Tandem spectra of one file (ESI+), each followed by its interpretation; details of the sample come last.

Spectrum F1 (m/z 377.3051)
377.3051 32 C24H41O3+ precursor
359.2944 42 C24H39O2+ (loss of H2O)
342.2870 9
341.2839 100 C24H37O+ (loss of 2 H2O)
323.2729 20 C24H35+ (loss of 3 H2O)
243.2105 11 C18H27+ (loss of C6H14O3)
241.1949 15
227.1794 11
215.1795 46 C16H23+ (loss of C8H18O3)
213.1637 21
199.1482 11 C15H19+ (loss of C9H22O3)
187.1481 9 C14H19+ (loss of C10H22O3)
173.1325 11 C13H17+
161.1325 9 C12H17+
159.1167 13 C12H15+
147.1167 10 C11H15+
145.1011 9 C11H13+
135.1167 15
133.1011 11
121.1011 13
119.0854 10 C9H11+
109.1011 12 C8H13+
107.0855 12 C8H11+
99.0804 34 C6H11O+
95.0855 15 C7H11+
85.0649 85 C5H9O+
81.0700 13 C6H9+
69.0702 10 C5H9+
Assignment: Composition C24H41O3+; not identified further. Class: Steroids and steroid derivatives. Retention time: 292 s.

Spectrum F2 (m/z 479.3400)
443.3174 30 C28H43O4+ (loss of 2 H2O)
425.3070 24 C28H41O3+ (loss of 3 H2O)
161.1325 34 C12H17+
159.1168 25 C12H15+
149.0961 30 C10H13O+
147.1168 29 C11H15+
145.1012 34 C11H13+
135.1168 28
133.1011 39
131.0855 31 C10H11+
121.1012 43
119.0855 38 C9H11+
111.0441 27 C6H7O2+
109.1012 46 C8H13+
107.0855 45 C8H11+
105.0699 28 C8H9+
101.0597 29 C5H9O2+
99.0804 47 C6H11O+
95.0855 81 C7H11+
93.0699 53 C7H9+
85.0649 32 C5H9O+
83.0856 25 C6H11+
81.0700 100 C6H9+
79.0544 29 C6H7+
71.0858 25 C5H11+
69.0702 39 C5H9+
67.0546 42 C5H7+
55.0547 24 C4H7+
Assignment: Composition C28H47O6+; not identified further. Another ion of the same compound would help confirm this. Retention time: 298 s.

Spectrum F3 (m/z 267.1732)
267.1741 73 C19H23O+ precursor
252.1508 4
249.1631 2
239.1794 2
226.1307 6
225.1275 100 C16H17O+ (loss of C3H6)
224.1197 17 C16H16O+•
211.1117 3
210.1038 5
209.0965 4
207.1169 12 C16H15+ (loss of C3H8O)
197.1325 10 C15H17+ (loss of C4H6O)
197.0961 9 C14H13O+ (loss of C5H10)
196.0880 2
195.0803 3
192.0933 2
183.1167 4 C14H15+ (loss of C5H8O)
183.0807 4 C13H11O+ (loss of C6H12)
181.1010 4
169.1010 3
159.0805 7 C11H11O+ (loss of C8H12)
155.0855 11 C12H11+ (loss of C7H12O)
95.0856 3
81.0700 4
Assignment: Composition C19H23O+; not identified further. Retention time: 298 s.

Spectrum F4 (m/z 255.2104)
255.2105 100 C19H27+ precursor
199.1481 21 C15H19+ (loss of C4H8)
195.1168 9
185.1324 16 C14H17+ (loss of C5H10)
173.1325 44 C13H17+ (loss of C6H10)
171.1168 9 C13H15+ (loss of C6H12)
161.1325 10 C12H17+ (loss of C7H10)
159.1169 50 C12H15+ (loss of C7H12)
157.1012 7 C12H13+ (loss of C7H14)
147.1168 21 C11H15+ (loss of C8H12)
145.1012 21 C11H13+ (loss of C8H14)
143.0855 7 C11H11+ (loss of C8H16)
133.1012 15
131.0855 23 C10H11+ (loss of C9H16)
123.1168 18 C9H15+ (loss of C10H12)
121.1011 8
119.0855 8 C9H11+ (loss of C10H16)
109.1012 22 C8H13+ (loss of C11H14)
107.0855 11 C8H11+ (loss of C11H16)
105.0699 10 C8H9+ (loss of C11H18)
97.1012 25 C7H13+ (loss of C12H14)
95.0855 27 C7H11+ (loss of C12H16)
93.0699 9 C7H9+ (loss of C12H18)
83.0856 8 C6H11+ (loss of C13H16)
81.0700 26 C6H9+ (loss of C13H18)
69.0702 8 C5H9+ (loss of C14H18)
67.0546 11 C5H7+ (loss of C14H20)
55.0547 8 C4H7+
Assignment: Composition C19H27+; not identified further. Retention time: 299 s.

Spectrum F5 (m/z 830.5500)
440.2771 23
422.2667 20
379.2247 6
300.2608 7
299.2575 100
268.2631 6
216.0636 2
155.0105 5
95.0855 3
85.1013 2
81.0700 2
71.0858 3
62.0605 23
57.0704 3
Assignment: No annotation. Retention time: 299 s.

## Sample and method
Sample origin: Homo sapiens
Acquired on: Q Exactive
Preparation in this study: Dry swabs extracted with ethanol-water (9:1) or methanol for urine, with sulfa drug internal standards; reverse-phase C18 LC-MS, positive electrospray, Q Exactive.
Method: C18 positive ESI, Q Exactive
Material: feces
Extract: ethanol-water (9:1)
Clinical group: healthy
Title: Amerindians UrbanizationGradient
